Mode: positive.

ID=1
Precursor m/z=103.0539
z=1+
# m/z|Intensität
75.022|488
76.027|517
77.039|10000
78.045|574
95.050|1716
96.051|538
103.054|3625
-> Ion formula C8H7+; adduct and structure open. (p = 0.99). RT 1.1 min.
Fragment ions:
  m/z 103.054 C8H7+ (precursor)
  m/z 77.039 C6H5+

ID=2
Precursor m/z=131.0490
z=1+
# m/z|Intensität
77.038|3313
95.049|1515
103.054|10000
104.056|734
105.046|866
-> Ion formula C9H7O+; adduct and structure open. (p = 1.00). RT 1.1 min.
Fragment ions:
  m/z 103.054 C8H7+
  m/z 77.038 C6H5+

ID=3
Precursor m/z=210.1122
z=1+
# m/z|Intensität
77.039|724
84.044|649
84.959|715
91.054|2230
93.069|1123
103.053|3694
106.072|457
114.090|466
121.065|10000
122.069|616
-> Ion formula C11H16NO3+; adduct and structure open. (p = 1.00). RT 1.1 min.
Fragment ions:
  m/z 121.065 C8H9O+
  m/z 103.053 C8H7+
  m/z 93.069 C7H9+
  m/z 91.054 C7H7+
  m/z 84.044 C4H6NO+
  m/z 77.039 C6H5+

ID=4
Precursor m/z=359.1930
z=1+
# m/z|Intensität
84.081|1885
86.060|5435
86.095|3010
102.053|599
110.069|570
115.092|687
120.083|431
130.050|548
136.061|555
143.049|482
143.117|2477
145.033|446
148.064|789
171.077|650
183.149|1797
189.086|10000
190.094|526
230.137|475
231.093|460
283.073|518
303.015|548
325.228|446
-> Likely formula C15H26N4O6 ([M+H]+, ion C15H27N4O6+). Likely class: Carboxylic acids and derivatives. (p = 0.90). RT 1.3 min.
Fragment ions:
  m/z 189.086 C7H13N2O4+
  m/z 183.149 C10H19N2O+
  m/z 171.077 C7H11N2O3+
  m/z 143.117 C7H15N2O+
  m/z 143.049 C10H7O+
  m/z 130.050 C5H8NO3+
  m/z 86.060 C4H8NO+
  m/z 84.081 C5H10N+
Possible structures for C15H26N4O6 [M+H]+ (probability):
  10% CC(C)CC(NC(=O)CN)C(=O)N1CC(O)CC1C(=O)NCC(=O)O (in silico)
  4% CCC(C)C(NC(=O)CN)C(=O)N1CC(O)CC1C(=O)NCC(=O)O (in silico)
  86% none of these

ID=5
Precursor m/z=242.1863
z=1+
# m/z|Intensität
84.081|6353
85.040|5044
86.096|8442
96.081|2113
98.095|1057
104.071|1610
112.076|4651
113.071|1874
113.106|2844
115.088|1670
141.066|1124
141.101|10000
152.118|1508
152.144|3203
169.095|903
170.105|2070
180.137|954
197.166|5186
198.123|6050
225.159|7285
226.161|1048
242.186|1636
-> Likely formula C12H23N3O2 ([M+H]+, ion C12H24N3O2+). Likely class: Carboxylic acids and derivatives. (p = 0.82). RT 1.3 min.
Fragment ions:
  m/z 242.186 C12H24N3O2+ (precursor)
  m/z 225.159 C12H21N2O2+
  m/z 198.123 C9H16N3O2+
  m/z 197.166 C11H21N2O+
  m/z 152.118 C8H14N3+
  m/z 141.101 C7H13N2O+
  m/z 141.066 C6H9N2O2+
  m/z 113.071 C5H9N2O+
  m/z 112.076 C6H10NO+
  m/z 104.071 C4H10NO2+
  m/z 96.081 C6H10N+
  m/z 86.096 C5H12N+
  m/z 85.040 C3H5N2O+
  m/z 84.081 C5H10N+
Possible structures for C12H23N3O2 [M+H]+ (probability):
  27% 3-(4-aminobutyl)-6-(2-methylpropyl)piperazine-2,5-dione, CC(C)CC1NC(=O)C(CCCCN)NC1=O
  8% 3-(4-aminobutyl)-6-[(2S)-butan-2-yl]piperazine-2,5-dione, CCC(C)C1NC(=O)C(CCCCN)NC1=O (in silico)
  65% none of these

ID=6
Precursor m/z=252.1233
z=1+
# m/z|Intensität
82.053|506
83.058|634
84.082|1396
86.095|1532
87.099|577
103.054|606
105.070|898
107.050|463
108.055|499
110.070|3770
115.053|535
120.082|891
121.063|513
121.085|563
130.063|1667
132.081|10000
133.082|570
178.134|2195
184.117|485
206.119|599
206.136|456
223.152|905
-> Ion formula C13H18NO4+; adduct and structure open. (p = 0.94). RT 1.3 min.
Fragment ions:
  m/z 178.134 C12H18O+•
  m/z 132.081 C9H10N+
  m/z 121.085 C5H13O3+
  m/z 120.082 C8H10N+
  m/z 107.050 C7H7O+
  m/z 105.070 C8H9+
  m/z 103.054 C8H7+

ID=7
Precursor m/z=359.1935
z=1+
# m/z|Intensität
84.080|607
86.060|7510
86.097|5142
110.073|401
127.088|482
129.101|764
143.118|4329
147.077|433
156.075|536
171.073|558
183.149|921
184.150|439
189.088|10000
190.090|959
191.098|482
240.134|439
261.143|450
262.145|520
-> Likely formula C15H26N4O6 ([M+H]+, ion C15H27N4O6+). Likely class: Carboxylic acids and derivatives. (p = 0.94). RT 1.3 min.
Fragment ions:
  m/z 261.143 C11H21N2O5+
  m/z 240.134 C11H18N3O3+
  m/z 189.088 C7H13N2O4+
  m/z 183.149 C10H19N2O+
  m/z 147.077 C5H11N2O3+
  m/z 143.118 C7H15N2O+
  m/z 86.097 C5H12N+
  m/z 86.060 C4H8NO+
Possible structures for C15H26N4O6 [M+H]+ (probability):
  10% CC(C)CC(NC(=O)CN)C(=O)N1CC(O)CC1C(=O)NCC(=O)O (in silico)
  4% CCC(C)C(NC(=O)CN)C(=O)N1CC(O)CC1C(=O)NCC(=O)O (in silico)
  86% none of these

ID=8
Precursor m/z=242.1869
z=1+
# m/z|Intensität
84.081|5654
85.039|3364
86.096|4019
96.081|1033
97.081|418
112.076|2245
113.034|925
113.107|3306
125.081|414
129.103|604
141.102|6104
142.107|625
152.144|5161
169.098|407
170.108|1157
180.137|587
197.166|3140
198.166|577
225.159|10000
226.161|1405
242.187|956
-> Likely formula C12H23N3O2 ([M+H]+, ion C12H24N3O2+). Likely class: Carboxylic acids and derivatives. (p = 0.85). RT 1.4 min.
Fragment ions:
  m/z 242.187 C12H24N3O2+ (precursor)
  m/z 225.159 C12H21N2O2+
  m/z 180.137 C11H18NO+
  m/z 169.098 C8H13N2O2+
  m/z 152.144 C10H18N+
  m/z 141.102 C7H13N2O+
  m/z 113.107 C6H13N2+
  m/z 113.034 C4H5N2O2+
  m/z 112.076 C6H10NO+
  m/z 96.081 C6H10N+
  m/z 86.096 C5H12N+
  m/z 85.039 C3H5N2O+
  m/z 84.081 C5H10N+
Possible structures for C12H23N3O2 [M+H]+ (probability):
  27% 3-(4-aminobutyl)-6-(2-methylpropyl)piperazine-2,5-dione, CC(C)CC1NC(=O)C(CCCCN)NC1=O
  8% 3-(4-aminobutyl)-6-[(2S)-butan-2-yl]piperazine-2,5-dione, CCC(C)C1NC(=O)C(CCCCN)NC1=O (in silico)
  65% none of these

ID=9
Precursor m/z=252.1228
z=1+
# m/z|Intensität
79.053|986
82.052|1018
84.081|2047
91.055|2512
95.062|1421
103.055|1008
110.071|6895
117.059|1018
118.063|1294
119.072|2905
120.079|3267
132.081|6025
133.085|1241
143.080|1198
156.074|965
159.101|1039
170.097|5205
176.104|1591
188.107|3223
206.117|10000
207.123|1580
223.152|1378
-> Likely formula C13H17NO4 ([M+H]+, ion C13H18NO4+). Likely class: Carboxylic acids and derivatives. (p = 0.93). RT 1.4 min.
Fragment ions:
  m/z 206.117 C12H16NO2+
  m/z 188.107 C12H14NO+
  m/z 159.101 C8H15O3+
  m/z 132.081 C9H10N+
  m/z 119.072 C8H9N+•
  m/z 103.055 C8H7+
  m/z 91.055 C7H7+
  m/z 84.081 C5H10N+
Possible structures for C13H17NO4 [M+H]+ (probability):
  7% O=C(O)C1CC(O)CN1CC(O)c1ccccc1
  3% O=C(O)C(Cc1ccccc1)NCC(O)C1CO1 (in silico)
  90% none of these

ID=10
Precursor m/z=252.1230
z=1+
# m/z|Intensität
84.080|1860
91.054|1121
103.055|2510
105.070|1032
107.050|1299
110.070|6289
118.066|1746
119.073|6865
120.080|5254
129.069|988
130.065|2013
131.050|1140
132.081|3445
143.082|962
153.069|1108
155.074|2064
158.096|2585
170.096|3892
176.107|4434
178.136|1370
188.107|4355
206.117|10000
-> Likely formula C13H17NO4 ([M+H]+, ion C13H18NO4+). Likely class: Carboxylic acids and derivatives. (p = 0.96). RT 1.4 min.
Fragment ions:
  m/z 206.117 C12H16NO2+
  m/z 188.107 C12H14NO+
  m/z 178.136 C12H18O+•
  m/z 176.107 C11H14NO+
  m/z 170.096 C12H12N+
  m/z 158.096 C11H12N+
  m/z 153.069 C12H9+
  m/z 132.081 C9H10N+
  m/z 131.050 C9H7O+
  m/z 130.065 C9H8N+
  m/z 129.069 C10H9+
  m/z 120.080 C8H10N+
  m/z 119.073 C8H9N+•
  m/z 118.066 C8H8N+
  m/z 107.050 C7H7O+
  m/z 105.070 C8H9+
  m/z 91.054 C7H7+
  m/z 84.080 C5H10N+
Possible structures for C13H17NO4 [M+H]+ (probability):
  7% O=C(O)C1CC(O)CN1CC(O)c1ccccc1
  3% O=C(O)C(Cc1ccccc1)NCC(O)C1CO1 (in silico)
  90% none of these

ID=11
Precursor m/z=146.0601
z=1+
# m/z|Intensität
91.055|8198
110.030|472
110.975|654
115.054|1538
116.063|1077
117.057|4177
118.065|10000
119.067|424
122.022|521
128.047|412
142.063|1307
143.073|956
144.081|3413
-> Ion formula C9H8NO+; adduct and structure open. Likely class: Indoles and derivatives. May be an in-source fragment. (p = 1.00). RT 2.0 min.
Fragment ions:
  m/z 118.065 C8H8N+
  m/z 117.057 C8H7N+•
  m/z 91.055 C7H7+

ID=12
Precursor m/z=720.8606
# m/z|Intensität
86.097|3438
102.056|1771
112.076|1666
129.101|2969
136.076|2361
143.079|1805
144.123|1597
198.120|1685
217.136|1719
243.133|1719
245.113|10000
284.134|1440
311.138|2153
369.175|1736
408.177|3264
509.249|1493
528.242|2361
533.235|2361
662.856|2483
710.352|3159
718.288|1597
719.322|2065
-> Unassigned. RT 2.6 min.

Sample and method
Source: Cutibacterium acnes
Mass spectrometer: maXis
Run details: time: 72 h anaerobic incubation; extract: methanol; material: bacterial culture; method: polar C18 reverse phase, positive ESI, maXis Q-ToF; strain: Propionibacterium acnes HL043PA1; medium: fecal culture medium with bile salts
Data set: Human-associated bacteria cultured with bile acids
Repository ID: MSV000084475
